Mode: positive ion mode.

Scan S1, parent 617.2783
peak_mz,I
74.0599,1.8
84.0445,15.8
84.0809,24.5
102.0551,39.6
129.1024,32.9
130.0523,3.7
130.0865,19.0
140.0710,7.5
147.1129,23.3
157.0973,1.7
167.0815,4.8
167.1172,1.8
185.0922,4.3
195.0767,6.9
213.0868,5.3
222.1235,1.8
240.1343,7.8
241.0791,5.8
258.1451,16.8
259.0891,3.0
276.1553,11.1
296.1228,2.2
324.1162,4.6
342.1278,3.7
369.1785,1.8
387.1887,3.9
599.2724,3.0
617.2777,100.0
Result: Likely formula C25H40N6O12 ([M+H]+, ion C25H41N6O12+). Eluted at 176 s. Collision energy 32.
Fragment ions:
  74.0599 = C3H8NO+
  84.0445 = C4H6NO+
  84.0809 = C5H10N+
  102.0551 = C4H8NO2+
  129.1024 = C6H13N2O+
  130.0865 = C6H12NO2+
  140.0710 = C7H10NO2+
  147.1129 = C6H15N2O2+
  157.0973 = C7H13N2O2+
  167.0815 = C8H11N2O2+
  167.1172 = C9H15N2O+
  185.0922 = C8H13N2O3+
  195.0767 = C9H11N2O3+
  213.0868 = C9H13N2O4+
  222.1235 = C11H16N3O2+
  240.1343 = C11H18N3O3+
  258.1451 = C11H20N3O4+
  259.0891 = C5H15N4O8+
  276.1553 = C11H22N3O5+
  324.1162 = C9H18N5O8+
  387.1887 = C16H27N4O7+
  617.2777 = C25H41N6O12+ (precursor)
Chance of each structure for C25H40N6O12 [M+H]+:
  CC(O)C(NC(=O)C1CCC(=O)N1)C(=O)NC(CCC(=O)O)C(=O)NC(CCC(=O)O)C(=O)NC(CCCCN)C(=O)O (in silico) 21%
  something else 79%

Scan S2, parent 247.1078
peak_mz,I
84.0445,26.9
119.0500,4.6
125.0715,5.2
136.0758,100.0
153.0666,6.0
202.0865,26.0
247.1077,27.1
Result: The ion is C13H15N2O3+. Eluted at 182 s. Collision energy 32.
Fragment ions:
  84.0445 = C4H6NO+
  119.0500 = C8H7O+
  125.0715 = C6H9N2O+
  136.0758 = C8H10NO+
  153.0666 = C7H9N2O2+ (loss of C6H6O)
  202.0865 = C12H12NO2+ (loss of CH3NO)
  247.1077 = C13H15N2O3+ (precursor)

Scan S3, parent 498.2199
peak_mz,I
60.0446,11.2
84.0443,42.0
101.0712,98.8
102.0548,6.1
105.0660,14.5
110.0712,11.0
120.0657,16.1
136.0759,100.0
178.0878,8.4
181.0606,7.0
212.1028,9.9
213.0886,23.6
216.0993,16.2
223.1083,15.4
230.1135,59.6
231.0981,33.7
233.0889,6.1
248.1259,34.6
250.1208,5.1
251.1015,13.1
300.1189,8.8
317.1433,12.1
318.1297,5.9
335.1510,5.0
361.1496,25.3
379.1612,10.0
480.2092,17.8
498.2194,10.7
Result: Likely formula C21H31N5O9 ([M+H]+, ion C21H32N5O9+). Class: Polypeptides. Eluted at 180 s. Collision energy 32.
Fragment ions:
  60.0446 = C2H6NO+
  84.0443 = C4H6NO+
  101.0712 = C4H9N2O+
  102.0548 = C4H8NO2+
  105.0660 = C3H9N2O2+
  110.0712 = C5H8N3+
  120.0657 = C4H10NO3+
  136.0759 = C8H10NO+
  181.0606 = C8H9N2O3+
  212.1028 = C9H14N3O3+
  223.1083 = C11H15N2O3+
  230.1135 = C9H16N3O4+
  231.0981 = C9H15N2O5+
  233.0889 = C7H13N4O5+
  251.1015 = C10H13N5O3+•
  300.1189 = C12H18N3O6+
  318.1297 = C12H20N3O7+
  335.1510 = C19H19N4O2+
  361.1496 = C16H25O9+
  379.1612 = C17H23N4O6+
  480.2092 = C21H30N5O8+ (loss of H2O)
  498.2194 = C21H32N5O9+ (precursor)
Chance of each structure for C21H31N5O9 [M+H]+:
  CC(O)C(NC(=O)C(CCC(N)=O)NC(=O)C(CO)NC(=O)C(N)Cc1ccc(O)cc1)C(=O)O (in silico) 18%
  something else 82%

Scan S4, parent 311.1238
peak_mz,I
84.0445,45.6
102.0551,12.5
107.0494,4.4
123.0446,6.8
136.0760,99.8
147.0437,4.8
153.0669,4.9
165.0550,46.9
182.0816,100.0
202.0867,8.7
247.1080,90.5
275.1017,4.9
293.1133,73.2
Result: Neutral formula C14H18N2O6 ([M+H]+); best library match alpha-Glutamyl-Tyrosine, SMILES NC(CCC(=O)O)C(O)=NC(Cc1ccc(O)cc1)C(=O)O. Stereochemistry is not determined. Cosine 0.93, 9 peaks. Eluted at 180 s. Collision energy 32.
Fragment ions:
  84.0445 = C4H6NO+
  102.0551 = C4H8NO2+
  136.0760 = C8H10NO+ tyrosine immonium
  153.0669 = C7H9N2O2+
  165.0550 = C9H9O3+
  182.0816 = C9H12NO3+
  202.0867 = C12H12NO2+
  247.1080 = C13H15N2O3+ (loss of CH2O2 + H2O)
  293.1133 = C14H17N2O5+ (loss of H2O)

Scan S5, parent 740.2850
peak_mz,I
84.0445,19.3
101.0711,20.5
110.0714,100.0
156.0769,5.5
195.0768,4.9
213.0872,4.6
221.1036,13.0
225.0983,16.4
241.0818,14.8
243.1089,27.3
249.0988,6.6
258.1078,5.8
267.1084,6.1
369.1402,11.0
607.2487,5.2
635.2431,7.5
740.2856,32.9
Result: Likely formula C29H41N9O14 ([M+H]+, ion C29H42N9O14+). Eluted at 179 s. Collision energy 32.
Fragment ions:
  84.0445 = C4H6NO+
  101.0711 = C4H9N2O+
  110.0714 = C5H8N3+
  156.0769 = C6H10N3O2+
  195.0768 = C9H11N2O3+
  213.0872 = C9H13N2O4+
  221.1036 = C10H13N4O2+
  225.0983 = C9H13N4O3+
  241.0818 = C10H13N2O5+
  243.1089 = C9H15N4O4+
  249.0988 = C11H13N4O3+
  258.1078 = C10H16N3O5+
  607.2487 = C25H35N8O10+
  635.2431 = C26H35N8O11+
  740.2856 = C29H42N9O14+ (precursor)
Chance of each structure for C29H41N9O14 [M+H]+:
  NC(=O)CCC(NC(=O)C(CCC(=O)O)NC(=O)C1CCC(=O)N1)C(=O)NC(CCC(=O)O)C(=O)NC(Cc1cnc[nH]1)C(=O)NC(CO)C(=O)O (in silico) 15%
  something else 85%

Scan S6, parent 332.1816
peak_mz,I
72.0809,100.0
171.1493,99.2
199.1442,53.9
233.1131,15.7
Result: Likely formula C14H25N3O6 ([M+H]+, ion C14H26N3O6+). Eluted at 182 s. Collision energy 32.
Fragment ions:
  72.0809 = C4H10N+
  171.1493 = C9H19N2O+
  199.1442 = C10H19N2O2+
  233.1131 = C9H17N2O5+ (loss of C5H9NO)
Chance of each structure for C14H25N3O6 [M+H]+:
  Val-Val-Asp, CC(C)C(N)C(=O)NC(C(=O)NC(CC(=O)O)C(=O)O)C(C)C 48%
  something else 52%

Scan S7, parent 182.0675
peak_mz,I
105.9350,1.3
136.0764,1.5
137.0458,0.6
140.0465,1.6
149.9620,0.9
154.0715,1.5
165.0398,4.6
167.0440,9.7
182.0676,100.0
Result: Likely formula C6H7N5O2 ([M+H]+, ion C6H8N5O2+). Eluted at 180 s. Collision energy 32.
Fragment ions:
  137.0458 = C5H5N4O+ (loss of CH3NO)
  140.0465 = C5H6N3O2+ (loss of CH2N2)
  154.0715 = C5H8N5O+ (loss of CO)
  167.0440 = C5H5N5O2+•
  182.0676 = C6H8N5O2+ (precursor)
Chance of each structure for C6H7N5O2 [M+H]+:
  2-imino-7-methyl-3H-purine-6,8-diol, Cn1c(=O)[nH]c2[nH]c(N)nc(=O)c21 7%
  2-amino-8-methoxy-1,7-dihydropurin-6-one, COc1nc2nc(N)[nH]c(=O)c2[nH]1 4%
  something else 89%

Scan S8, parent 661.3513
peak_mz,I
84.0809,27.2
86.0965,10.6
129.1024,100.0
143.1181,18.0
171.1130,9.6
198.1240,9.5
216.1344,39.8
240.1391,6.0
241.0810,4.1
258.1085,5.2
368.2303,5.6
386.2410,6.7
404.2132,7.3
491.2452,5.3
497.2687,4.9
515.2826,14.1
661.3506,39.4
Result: Likely formula C27H48N8O11 ([M+H]+, ion C27H49N8O11+). Class: Carboxylic acids and derivatives. Eluted at 178 s. Collision energy 32.
Fragment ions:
  84.0809 = C5H10N+
  86.0965 = C5H12N+
  129.1024 = C6H13N2O+
  143.1181 = C7H15N2O+
  171.1130 = C8H15N2O2+
  198.1240 = C9H16N3O2+
  216.1344 = C9H18N3O3+
  240.1391 = C16H18NO+
  258.1085 = C10H16N3O5+
  368.2303 = C17H30N5O4+
  386.2410 = C17H32N5O5+
  491.2452 = C19H35N6O9+
  497.2687 = C17H37N8O9+
  515.2826 = C22H39N6O8+
  661.3506 = C27H49N8O11+ (precursor)

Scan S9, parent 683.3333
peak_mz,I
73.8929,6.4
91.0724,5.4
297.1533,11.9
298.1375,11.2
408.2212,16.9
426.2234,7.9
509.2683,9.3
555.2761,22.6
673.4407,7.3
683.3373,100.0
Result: Likely formula C27H48N8O11 ([M+Na]+, ion C27H48N8NaO11+). Another ion of the same compound would help confirm this. Eluted at 178 s. Collision energy 32.
Fragment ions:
  297.1533 = C11H22N4NaO4+
  298.1375 = C11H21N3NaO5+
  683.3373 = C27H48N8NaO11+ (precursor)

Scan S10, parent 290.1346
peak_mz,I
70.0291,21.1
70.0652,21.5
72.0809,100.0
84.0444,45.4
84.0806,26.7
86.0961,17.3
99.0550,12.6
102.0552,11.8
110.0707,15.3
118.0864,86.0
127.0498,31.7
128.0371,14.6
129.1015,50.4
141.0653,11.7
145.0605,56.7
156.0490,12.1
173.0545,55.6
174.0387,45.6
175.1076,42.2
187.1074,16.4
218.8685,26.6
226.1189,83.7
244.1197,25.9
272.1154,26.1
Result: Likely formula C11H19N3O6 ([M+H]+, ion C11H20N3O6+). Eluted at 180 s. Collision energy 32.
Fragment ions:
  70.0291 = C3H4NO+
  70.0652 = C4H8N+
  72.0809 = C4H10N+
  84.0444 = C4H6NO+
  84.0806 = C5H10N+
  86.0961 = C5H12N+
  99.0550 = C4H7N2O+
  102.0552 = C4H8NO2+
  110.0707 = C5H8N3+
  118.0864 = C5H12NO2+
  127.0498 = C5H7N2O2+
  129.1015 = C6H13N2O+
  141.0653 = C6H9N2O2+
  145.0605 = C5H9N2O3+
  175.1076 = C7H15N2O3+
  187.1074 = C8H15N2O3+
  226.1189 = C10H16N3O3+ (loss of CH2O2 + H2O)
Chance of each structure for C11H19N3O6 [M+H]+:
  Asp-Gly-Val, CC(C)C(NC(=O)CNC(=O)C(N)CC(=O)O)C(=O)O 14%
  CC(C)C(NC(=O)CNC(=O)CC(N)C(=O)O)C(=O)O (in silico) 4%
  something else 82%

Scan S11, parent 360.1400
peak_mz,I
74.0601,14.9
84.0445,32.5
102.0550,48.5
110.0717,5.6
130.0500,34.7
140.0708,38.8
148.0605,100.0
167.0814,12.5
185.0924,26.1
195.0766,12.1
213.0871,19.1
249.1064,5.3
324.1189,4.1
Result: Likely formula C14H21N3O8 ([M+H]+, ion C14H22N3O8+). Eluted at 175 s. Collision energy 32.
Fragment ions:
  74.0601 = C3H8NO+
  84.0445 = C4H6NO+
  102.0550 = C4H8NO2+
  110.0717 = C5H8N3+
  130.0500 = C5H8NO3+
  140.0708 = C7H10NO2+
  148.0605 = C5H10NO4+
  167.0814 = C8H11N2O2+
  185.0924 = C8H13N2O3+
  195.0766 = C9H11N2O3+
  213.0871 = C9H13N2O4+
  324.1189 = C14H18N3O6+ (loss of 2 H2O)
Chance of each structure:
  CC(O)C(NC(=O)C1CCC(=O)N1)C(=O)NC(CCC(=O)O)C(=O)O as [M+H]+ (in silico) 16%
  Glu-Thr-Glu, CC(O)C(NC(=O)C(N)CCC(=O)O)C(=O)NC(CCC(=O)O)C(=O)O as [M+H-H2O]+ 6%
  something else 78%

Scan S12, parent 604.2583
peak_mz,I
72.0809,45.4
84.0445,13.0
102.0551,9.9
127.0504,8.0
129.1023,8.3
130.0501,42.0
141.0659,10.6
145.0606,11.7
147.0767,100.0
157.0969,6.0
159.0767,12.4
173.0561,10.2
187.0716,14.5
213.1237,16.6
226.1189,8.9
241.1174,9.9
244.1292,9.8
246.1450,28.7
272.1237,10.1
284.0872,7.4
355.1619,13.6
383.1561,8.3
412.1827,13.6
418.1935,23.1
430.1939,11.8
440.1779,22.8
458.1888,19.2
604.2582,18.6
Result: Likely formula C23H37N7O12 ([M+H]+, ion C23H38N7O12+). Class: Polypeptides. Eluted at 182 s. Collision energy 32.
Fragment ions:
  72.0809 = C4H10N+
  84.0445 = C4H6NO+
  102.0551 = C4H8NO2+
  127.0504 = C5H7N2O2+
  129.1023 = C6H13N2O+
  130.0501 = C5H8NO3+
  141.0659 = C6H9N2O2+
  145.0606 = C5H9N2O3+
  147.0767 = C5H11N2O3+
  157.0969 = C7H13N2O2+
  159.0767 = C6H11N2O3+
  173.0561 = C6H9N2O4+
  187.0716 = C7H11N2O4+
  213.1237 = C10H17N2O3+
  226.1189 = C10H16N3O3+
  244.1292 = C10H18N3O4+
  246.1450 = C10H20N3O4+
  272.1237 = C11H18N3O5+
  284.0872 = C11H14N3O6+
  355.1619 = C15H23N4O6+
  430.1939 = C17H28N5O8+
  458.1888 = C18H28N5O9+
  604.2582 = C23H38N7O12+ (precursor)

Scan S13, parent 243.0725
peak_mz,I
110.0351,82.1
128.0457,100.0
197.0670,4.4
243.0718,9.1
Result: The ion is C8H11N4O5+. Eluted at 177 s. Collision energy 32.
Fragment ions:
  110.0351 = C4H4N3O+
  128.0457 = C4H6N3O2+
  197.0670 = C7H9N4O3+ (loss of CH2O2)
  243.0718 = C8H11N4O5+ (precursor)

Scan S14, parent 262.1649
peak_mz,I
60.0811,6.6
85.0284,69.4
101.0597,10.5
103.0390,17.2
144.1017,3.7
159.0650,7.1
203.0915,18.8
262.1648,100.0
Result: Fragments are those of a acylcarnitine. Mass fits CAR 5:0;O, C12H23NO5, as [M+H]+. Eluted at 173 s. Collision energy 32.
Fragment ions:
  60.0811 = C3H10N+
  85.0284 = C4H5O2+
  101.0597 = C5H9O2+
  103.0390 = C4H7O3+
  144.1017 = C7H14NO2+
  159.0650 = C7H11O4+
  203.0915 = C9H15O5+ (loss of C3H9N)
  262.1648 = C12H24NO5+ (precursor)

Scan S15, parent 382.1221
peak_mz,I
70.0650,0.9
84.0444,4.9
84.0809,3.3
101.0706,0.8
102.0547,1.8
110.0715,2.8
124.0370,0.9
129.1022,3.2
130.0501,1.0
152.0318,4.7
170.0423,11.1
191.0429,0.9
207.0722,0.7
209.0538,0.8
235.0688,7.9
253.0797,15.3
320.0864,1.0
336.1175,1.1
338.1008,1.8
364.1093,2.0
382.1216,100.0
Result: Likely formula C14H21N3O8 ([M+Na]+, ion C14H21N3NaO8+). Eluted at 175 s. Collision energy 32.
Fragment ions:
  70.0650 = C4H8N+
  84.0444 = C4H6NO+
  84.0809 = C5H10N+
  101.0706 = C4H9N2O+
  102.0547 = C4H8NO2+
  110.0715 = C5H8N3+
  124.0370 = C4H7NNaO2+
  129.1022 = C6H13N2O+
  130.0501 = C5H8NO3+
  152.0318 = C5H7NNaO3+
  170.0423 = C5H9NNaO4+
  191.0429 = C7H8N2NaO3+
  209.0538 = C7H10N2NaO4+
  235.0688 = C9H12N2NaO4+
  253.0797 = C9H14N2NaO5+
  320.0864 = C12H15N3NaO6+ (loss of C2H6O2)
  336.1175 = C13H19N3NaO6+ (loss of CH2O2)
  382.1216 = C14H21N3NaO8+ (precursor)
Chance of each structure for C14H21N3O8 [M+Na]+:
  CC(O)C(NC(=O)C1CCC(=O)N1)C(=O)NC(CCC(=O)O)C(=O)O (in silico) 15%
  CC=C(NC(=O)C(NC=O)C(C)O)C(=O)NC(CCC(=O)O)C(=O)O (in silico) 3%
  something else 82%

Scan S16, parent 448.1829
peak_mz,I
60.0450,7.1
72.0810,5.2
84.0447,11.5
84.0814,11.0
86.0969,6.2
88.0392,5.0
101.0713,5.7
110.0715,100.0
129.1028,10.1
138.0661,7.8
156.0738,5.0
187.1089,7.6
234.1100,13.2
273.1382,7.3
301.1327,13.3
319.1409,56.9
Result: Likely formula C20H25N5O7 ([M+H]+, ion C20H26N5O7+). Eluted at 180 s. Collision energy 32.
Fragment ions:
  60.0450 = C2H6NO+
  72.0810 = C4H10N+
  84.0447 = C4H6NO+
  84.0814 = C5H10N+
  86.0969 = C5H12N+
  88.0392 = C3H6NO2+
  101.0713 = C4H9N2O+
  110.0715 = C5H8N3+
  129.1028 = C6H13N2O+
  138.0661 = C6H8N3O+
  273.1382 = C19H17N2+
  301.1327 = C18H15N5+•
  319.1409 = C15H19N4O4+
Chance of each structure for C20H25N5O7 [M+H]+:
  NC(CCC(=O)NC(Cc1cnc[nH]1)C(=O)NC(Cc1ccc(O)cc1)C(=O)O)C(=O)O (in silico) 11%
  NC(CCC(=O)O)C(=O)NC(Cc1cnc[nH]1)C(=O)NC(Cc1ccc(O)cc1)C(=O)O 5%
  NC(Cc1cnc[nH]1)C(=O)NC(CCC(=O)O)C(=O)NC(Cc1ccc(O)cc1)C(=O)O 5%
  NC(CCC(=O)O)C(=O)NC(Cc1ccc(O)cc1)C(=O)NC(Cc1cnc[nH]1)C(=O)O 4%
  something else 75%

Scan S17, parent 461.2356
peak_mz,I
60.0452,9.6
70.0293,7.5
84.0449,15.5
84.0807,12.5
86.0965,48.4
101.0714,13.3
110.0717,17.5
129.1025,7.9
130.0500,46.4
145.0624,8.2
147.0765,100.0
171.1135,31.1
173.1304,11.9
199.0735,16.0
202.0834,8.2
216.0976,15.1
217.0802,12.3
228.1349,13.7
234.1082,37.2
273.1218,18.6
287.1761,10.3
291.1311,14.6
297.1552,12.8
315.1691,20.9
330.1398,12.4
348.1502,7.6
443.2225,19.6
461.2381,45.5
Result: Likely formula C18H32N6O8 ([M+H]+, ion C18H33N6O8+). Class: Polypeptides. Eluted at 178 s. Collision energy 32.
Fragment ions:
  60.0452 = C2H6NO+
  70.0293 = C3H4NO+
  84.0449 = C4H6NO+
  84.0807 = C5H10N+
  86.0965 = C5H12N+
  101.0714 = C4H9N2O+
  110.0717 = C5H8N3+
  129.1025 = C6H13N2O+
  130.0500 = C5H8NO3+
  147.0765 = C5H11N2O3+
  171.1135 = C8H15N2O2+
  199.0735 = C9H7N6+
  216.0976 = C8H14N3O4+
  217.0802 = C6H11N5O4+•
  228.1349 = C10H18N3O3+
  234.1082 = C8H16N3O5+
  273.1218 = C12H19NO6+•
  291.1311 = C10H19N4O6+
  315.1691 = C16H21N5O2+•
  461.2381 = C18H33N6O8+ (precursor)

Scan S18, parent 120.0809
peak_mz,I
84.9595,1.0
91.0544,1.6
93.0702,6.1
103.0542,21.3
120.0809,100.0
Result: The ion is C8H10N+. Eluted at 177 s. Collision energy 32.
Fragment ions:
  91.0544 = C7H7+ (loss of CH3N)
  93.0702 = C7H9+ (loss of HCN)
  103.0542 = C8H7+ (loss of NH3)
  120.0809 = C8H10N+ (precursor)

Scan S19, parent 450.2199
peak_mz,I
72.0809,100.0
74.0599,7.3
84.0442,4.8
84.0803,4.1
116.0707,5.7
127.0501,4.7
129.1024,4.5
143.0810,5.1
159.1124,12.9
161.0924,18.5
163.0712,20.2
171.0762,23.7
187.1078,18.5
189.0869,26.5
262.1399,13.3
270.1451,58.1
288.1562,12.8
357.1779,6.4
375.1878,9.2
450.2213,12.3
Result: Likely formula C17H31N5O9 ([M+H]+, ion C17H32N5O9+). Eluted at 175 s. Collision energy 32.
Fragment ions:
  72.0809 = C4H10N+
  74.0599 = C3H8NO+
  84.0442 = C4H6NO+
  84.0803 = C5H10N+
  116.0707 = C5H10NO2+
  127.0501 = C5H7N2O2+
  129.1024 = C6H13N2O+
  143.0810 = C6H11N2O2+
  159.1124 = C7H15N2O2+
  161.0924 = C6H13N2O3+
  163.0712 = C5H11N2O4+
  171.0762 = C7H11N2O3+
  187.1078 = C8H15N2O3+
  189.0869 = C7H13N2O4+
  262.1399 = C10H20N3O5+
  270.1451 = C12H20N3O4+
  288.1562 = C12H22N3O5+
  357.1779 = C15H25N4O6+ (loss of C2H7NO3)
  375.1878 = C15H27N4O7+ (loss of C2H5NO2)
  450.2213 = C17H32N5O9+ (precursor)

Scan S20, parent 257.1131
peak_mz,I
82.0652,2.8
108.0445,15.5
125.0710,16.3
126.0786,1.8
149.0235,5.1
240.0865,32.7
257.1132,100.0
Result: The ion is C11H17N2O5+. Eluted at 176 s. Collision energy 32.
Fragment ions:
  82.0652 = C5H8N+
  108.0445 = C6H6NO+
  125.0710 = C6H9N2O+
  149.0235 = C8H5O3+
  240.0865 = C11H14NO5+ (loss of NH3)
  257.1132 = C11H17N2O5+ (precursor)

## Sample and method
MS platform: Thermo Q Exactive HF-X Orbitrap
Run type: pooled QC
Run details: chromatography: Reversed phase; Acquity UPLC HSS T3 C18 (100 x 2.1mm, 1.8um); material: Seminal plasma
Title: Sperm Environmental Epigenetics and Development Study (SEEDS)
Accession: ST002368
